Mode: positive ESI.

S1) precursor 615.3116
strong (>30%): 387.1638 [C14H23N6O7+] 500.2494 [C25H34N5O6+]
medium (5-30%): 86.0979 120.0810 [C8H10N+] 129.0664 [C5H9N2O2+] 212.1035 [C9H14N3O3+] 222.0894 233.1630 240.0962 353.1700 [C17H25N2O6+] 359.1716 443.1678 472.2514 [C21H36N4O8+•] 615.3177 [C30H43N6O8+ precursor]
weak (<5%): 84.0464 116.0697 189.0858 195.0725 217.0780 229.1535 235.1041 247.0901 316.1351 325.1920 342.1472 385.9459 411.1364 431.1761
Assignment: C30H43N6O8+; most likely C30H42N6O8 as [M+H]+. No structure assigned. Estimated probability 0.94. Eluted at 14.7 min.

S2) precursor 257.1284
strong (>30%): 84.0799 [C5H10N+] 128.0488 [C9H6N+] 146.0603 [C9H8NO+] 257.1274 [C15H17N2O2+ precursor]
medium (5-30%): 55.0562 56.0506 [C3H6N+] 67.0563 77.0393 [C6H5+] 91.0508 [C2H7N2O2+] 91.0571 168.0771 183.0984
weak (<5%): 75.0243 101.0364 101.0499 118.0697
Assignment: Composition C15H17N2O2+; not identified further. Estimated probability 1.00. Eluted at 14.7 min.

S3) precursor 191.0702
strong (>30%): 91.0539 [C7H7+] 115.0543 [C9H7+ (C2H4O3 lost)] 117.0704 [C9H9+ (C2H2O3 lost)]
medium (5-30%): 65.0405 89.0406 116.0617 173.0594 [C11H9O2+ (H2O lost)]
weak (<5%): 77.0400 145.0622
Assignment: C11H11O3+; most likely C11H10O3 as [M+H]+. No structure assigned. Estimated probability 0.91. Eluted at 14.9 min.

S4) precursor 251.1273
strong (>30%): 137.0595 [C8H9O2+]
medium (5-30%): 59.0491 [C3H7O+] 77.0379 [C6H5+] 79.0536 [C6H7+] 81.0369 81.0769 91.0539 [C7H7+] 94.0410 [C6H6O+•] 105.0704 [C8H9+] 109.0995 122.0362 [C7H6O2+•] 129.0613 143.0804 145.0972 149.0593 [C9H9O2+] 155.0832 179.0665
weak (<5%): 141.0644 173.0882
Assignment: Composition C14H19O4+; not identified further. Estimated probability 0.96. Eluted at 15.0 min.

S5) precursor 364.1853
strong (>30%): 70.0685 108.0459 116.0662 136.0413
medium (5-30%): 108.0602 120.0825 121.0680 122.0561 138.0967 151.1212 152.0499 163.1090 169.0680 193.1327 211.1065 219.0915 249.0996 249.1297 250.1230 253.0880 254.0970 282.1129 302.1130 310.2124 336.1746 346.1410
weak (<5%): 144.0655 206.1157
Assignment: Unassigned. Eluted at 14.6 min.

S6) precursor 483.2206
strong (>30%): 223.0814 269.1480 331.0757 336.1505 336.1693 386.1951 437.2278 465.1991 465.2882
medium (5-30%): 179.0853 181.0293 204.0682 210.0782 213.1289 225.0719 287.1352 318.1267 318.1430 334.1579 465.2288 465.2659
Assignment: Unknown. Eluted at 14.4 min.

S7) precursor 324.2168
strong (>30%): 306.2086 [C18H28NO3+ (H2O lost)] 324.2180 [C18H30NO4+ precursor]
medium (5-30%): 122.0614 136.0762 [C8H10NO+] 149.0181 151.0447 179.1328 192.1375 [C12H18NO+] 218.0960 220.1333 [C13H18NO2+] 260.1980 278.0998 288.1838 288.1961 [C18H26NO2+ (2 H2O lost)]
weak (<5%): 91.0551 94.0693 116.0715 [C5H10NO2+] 123.0717 135.0657 [C5H11O4+] 146.0967 149.0845 172.0842 190.1222 190.1276 222.1307 232.0921 252.1222 279.0861
Assignment: C18H30NO4+; most likely C18H29NO4 as [M+H]+. No structure assigned. Estimated probability 0.94. Eluted at 14.4 min.

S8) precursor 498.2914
strong (>30%): 203.1386 [C9H19N2O3+] 296.1595 [C14H22N3O4+] 339.2021 [C16H27N4O4+] 367.1968 [C17H27N4O5+]
medium (5-30%): 86.0976 [C5H12N+] 132.1011 143.0813 [C6H11N2O2+] 197.1281 [C10H17N2O2+] 225.1215 268.1655 [C13H22N3O3+] 480.2818 [C23H38N5O6+ (H2O lost)] 498.2961 [C23H40N5O7+ precursor]
weak (<5%): 84.0458 113.0719 115.0878 129.0656 141.0649 157.1329 195.1096 213.1171 223.1458 274.1743 295.2204 322.1652 322.1810 333.1462 452.2759
Assignment: C23H40N5O7+; most likely C23H39N5O7 as [M+H]+. No structure assigned. Estimated probability 0.93. Eluted at 14.6 min.

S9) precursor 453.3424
strong (>30%): 227.1747 [C12H23N2O2+]
medium (5-30%): 86.0962 [C5H12N+] 154.1584 [C10H20N+] 182.1546 [C11H20NO+] 199.1790
weak (<5%): 70.0669 98.0954 116.0707 197.1280 229.1546
Assignment: Composition C24H45N4O4+; not identified further. Estimated probability 0.99. Eluted at 14.7 min.

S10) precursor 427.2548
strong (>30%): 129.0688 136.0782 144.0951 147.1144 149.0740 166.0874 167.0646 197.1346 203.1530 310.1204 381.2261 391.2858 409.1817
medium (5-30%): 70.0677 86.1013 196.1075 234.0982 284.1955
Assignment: No confident match or formula. Eluted at 14.9 min.

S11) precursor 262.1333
strong (>30%): 262.1345 [C17H16N3+ precursor]
medium (5-30%): 140.0504 [C10H6N+] 153.1244 154.0666 163.1106 169.0767 [C11H9N2+ (C6H7N lost)] 181.0771 [C12H9N2+ (C5H7N lost)] 181.1214 182.0841 [C12H10N2+•] 191.1093 193.0750 [C13H9N2+ (C4H7N lost)] 206.0832 [C14H10N2+•] 207.0941 208.0996 [C14H12N2+•] 209.1184 220.0857 [C14H10N3+ (C3H6 lost)] 221.1009 243.0956 244.0934 245.1082 [C17H13N2+ (NH3 lost)]
weak (<5%): 111.0444 127.0555 [C10H7+] 167.0595 [C11H7N2+ (C6H9N lost)] 168.0683 [C11H8N2+•] 173.0953 [C10H11N3+•] 205.0780 232.0845 233.0953 [C15H11N3+•]
Assignment: C17H16N3+; most likely C17H15N3 as [M+H]+. No structure assigned. Estimated probability 0.94. Eluted at 14.8 min.

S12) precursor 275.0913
strong (>30%): 151.0386 [C8H7O3+]
medium (5-30%): 108.0208 [C6H4O2+•] 123.0438 [C7H7O2+]
weak (<5%): 51.0242 52.0347 55.0234 65.0414 67.0546 77.0428 79.0562 80.0250 91.0576 95.0870 133.0798 159.1028 162.0608 183.0945 185.0590 187.0735 202.0516 257.0820 265.1169
Assignment: C15H15O5+; most likely C15H14O5 as [M+H]+. No structure assigned. Estimated probability 0.93. Eluted at 14.7 min.
Ranked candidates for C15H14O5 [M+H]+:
- 2,2`-Dihydroxy-4,4`-dimethoxybenzophenone, COc1ccc(C(=O)c2ccc(OC)cc2O)c(O)c1 0.18
- not listed 0.82

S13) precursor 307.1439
strong (>30%): 230.0959 [C17H12N+ (C2H7NO2 lost)] 244.1119 [C18H14N+ (CH5NO2 lost)]
medium (5-30%): 130.0646 [C9H8N+] 144.0813 [C10H10N+] 156.0793 166.0614 167.0728 168.0784 217.0979 [C12H13N2O2+ (C7H6 lost)] 218.0961 [C16H12N+ (C3H7NO2 lost)] 219.1020 229.0878 234.1265 [C17H16N+ (C2H3NO2 lost)] 242.0968 [C18H12N+ (CH7NO2 lost)] 243.0998 290.1139
weak (<5%): 91.0570 117.0678 118.0677 128.0620 129.0720 143.0717 146.0615 202.0718 216.1009 231.0982 232.1078 272.0999
Assignment: C19H19N2O2+; most likely C19H18N2O2 as [M+H]+. No structure assigned. Estimated probability 0.97. Eluted at 15.0 min.
Ranked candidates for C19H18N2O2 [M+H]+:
- O=C(O)C1Cc2c([nH]c3ccccc23)C(Cc2ccccc2)N1 0.20
- CC1(c2ccccc2)NC(C(=O)O)Cc2c1[nH]c1ccccc21 0.03
- not listed 0.77

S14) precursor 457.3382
strong (>30%): 86.0966 [C5H12N+] 185.1656 [C10H21N2O+] 213.1592 [C11H21N2O2+] 245.1893 [C17H25O+]
medium (5-30%): 69.0707 [C5H9+] 72.0814 [C4H10N+] 116.0715 [C5H10NO2+] 128.0560 195.0704 199.1918 [C10H23N4+] 200.1380 213.0885 [C9H13N2O4+] 227.1774 277.1218 317.1195 326.2319 [C18H32NO4+] 326.2506 [C22H32NO+] 327.1319 340.1648 439.1985
weak (<5%): 70.0648 99.0411 308.1590 326.1652 357.2112
Assignment: C23H45N4O5+; most likely C23H44N4O5 as [M+H]+. No structure assigned. Estimated probability 0.95. Eluted at 14.7 min.

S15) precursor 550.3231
strong (>30%): 86.0976 [C5H12N+] 294.1821 [C15H24N3O3+] 322.1740 407.2654 [C21H35N4O4+] 435.2615 [C22H35N4O5+]
medium (5-30%): 70.0667 116.0715 [C5H10NO2+] 181.0956 199.1797 209.0921 [C10H13N2O3+] 227.1741 229.1507 390.2392 [C21H32N3O4+]
weak (<5%): 69.0742 84.0445 191.0850 207.0995 213.1243 276.1692 277.1511 342.2361 435.2072 532.3090
Assignment: C27H44N5O7+; most likely C27H43N5O7 as [M+H]+. No structure assigned. Class: Polypeptides. Estimated probability 0.93. Eluted at 14.5 min.
Ranked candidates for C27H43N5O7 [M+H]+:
- CCC(C)C(NC(=O)C1CCCN1C(=O)C1CCC(=O)N1)C(=O)NC(C(=O)N1CCCC1C(=O)O)C(C)CC (in silico) 0.11
- not listed 0.89

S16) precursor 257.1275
strong (>30%): 84.0820 [C5H10N+] 128.0498 [C9H6N+] 146.0612 [C9H8NO+] 257.1282 [C15H17N2O2+ precursor]
medium (5-30%): 77.0391 [C6H5+] 91.0549 [C7H7+] 118.0704
weak (<5%): 56.0530 70.0674 116.0481 117.0556 129.0497 133.0986 156.0919
Assignment: Composition C15H17N2O2+; not identified further. Estimated probability 1.00. Eluted at 14.3 min.

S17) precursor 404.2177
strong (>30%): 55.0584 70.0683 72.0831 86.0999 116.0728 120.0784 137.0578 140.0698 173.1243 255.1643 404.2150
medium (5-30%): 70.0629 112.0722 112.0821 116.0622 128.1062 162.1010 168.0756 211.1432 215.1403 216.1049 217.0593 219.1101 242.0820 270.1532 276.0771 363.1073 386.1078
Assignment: No annotation. Eluted at 14.5 min.

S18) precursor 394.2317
strong (>30%): 281.1486 394.2310 [C18H33N3NaO5+ precursor]
medium (5-30%): 182.0796 [C7H13NNaO3+] 235.1371
weak (<5%): 86.0940 99.0403 116.0666 120.0769 140.0641 148.0364 151.0707 152.1054 163.0836 201.1293 263.1292 263.1446 267.1138 281.1180 304.0969 376.1933
Assignment: C18H33N3NaO5+; most likely C18H33N3O5 as [M+Na]+. No structure assigned. Estimated probability 0.97. Eluted at 14.9 min.

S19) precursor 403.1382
strong (>30%): 160.0498 175.0750 [C11H11O2+] 201.0531 219.0660 [C12H11O4+] 231.0645 [C13H11O4+]
medium (5-30%): 107.0479 115.0548 [C9H7+] 117.0714 123.0408 131.0457 140.0471 [C7H8O3+•] 143.0493 [C10H7O+] 144.0531 155.0696 [C8H11O3+] 159.0406 167.0715 [C9H11O3+] 173.0603 [C11H9O2+] 188.0463 198.0714 241.0849 [C15H13O3+] 269.0798 [C16H13O4+] 295.0824 [C14H15O7+] 301.1039 313.0987 357.1233 367.1122 385.0853 403.1362 [C21H23O8+ precursor]
Assignment: C21H23O8+; most likely C21H22O8 as [M+H]+. No structure assigned. Estimated probability 0.93. Eluted at 14.6 min.

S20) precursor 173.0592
strong (>30%): 90.9022 91.0544 [C7H7+ (C4H2O2 lost)] 115.0535 [C9H7+ (C2H2O2 lost)] 117.0669
medium (5-30%): 55.9384 65.0406 72.9359 77.0397 [C6H5+ (C5H4O2 lost)] 89.0361 116.0622 [C9H8+•] 131.9271 132.0016
weak (<5%): 51.0266 62.9880 63.0222 76.0181
Assignment: Composition C11H9O2+; not identified further. Estimated probability 1.00. Eluted at 14.9 min.

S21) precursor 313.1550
strong (>30%): 120.0806 [C8H10N+]
medium (5-30%): 67.0554 [C5H7+] 91.0552 [C7H7+] 103.0524 126.0556 [C6H8NO2+] 166.0959 313.1543 [C18H21N2O3+ precursor]
weak (<5%): 77.0394 81.0725 86.0965 93.0728 103.0629 107.0449 115.0521 117.0670 119.0723 135.1177 149.0254 151.0417 154.0708 163.0791 165.1003 171.1027 [C9H15O3+] 179.0675 184.0840 193.0738 227.0778 250.1118
Assignment: Phe-Phe, NC(Cc1ccccc1)C(=O)NC(Cc1ccccc1)C(=O)O or a close isomer (C18H20N2O3, [M+H]+). Estimated probability 0.90. Eluted at 14.8 min.
Ranked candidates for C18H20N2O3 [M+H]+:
- Phe-Phe, NC(Cc1ccccc1)C(=O)NC(Cc1ccccc1)C(=O)O 0.46
- not listed 0.54

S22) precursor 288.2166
strong (>30%): 133.1010 [C10H13+] 189.1638 [C14H21+ (CH9NO4 lost)] 217.1582 [C15H21O+ (H9NO3 lost)] 235.1672
medium (5-30%): 95.0871 105.0702 [C8H9+] 107.0844 109.0970 119.0824 121.0993 130.0629 131.0856 [C10H11+] 135.0809 [C9H11O+] 143.0865 [C11H11+] 144.0950 147.1159 149.1364 157.1006 [C12H13+] 161.0912 171.1184 173.1324 [C13H17+] 175.1134 175.1471 193.1180 199.1438 207.1706 259.1044 270.0838
Assignment: C15H30NO4+; most likely C15H26O4 as [M+NH4]+. No structure assigned. Estimated probability 0.95. Eluted at 14.9 min.

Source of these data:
Source given for the study: vinegar
Acquired on: Agilent 5977B,  TripleTOF5600
Material: commercial vinegar
Study: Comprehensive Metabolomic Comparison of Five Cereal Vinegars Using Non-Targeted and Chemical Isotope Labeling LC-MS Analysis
Tags: GC-MS, LC-MS
Repository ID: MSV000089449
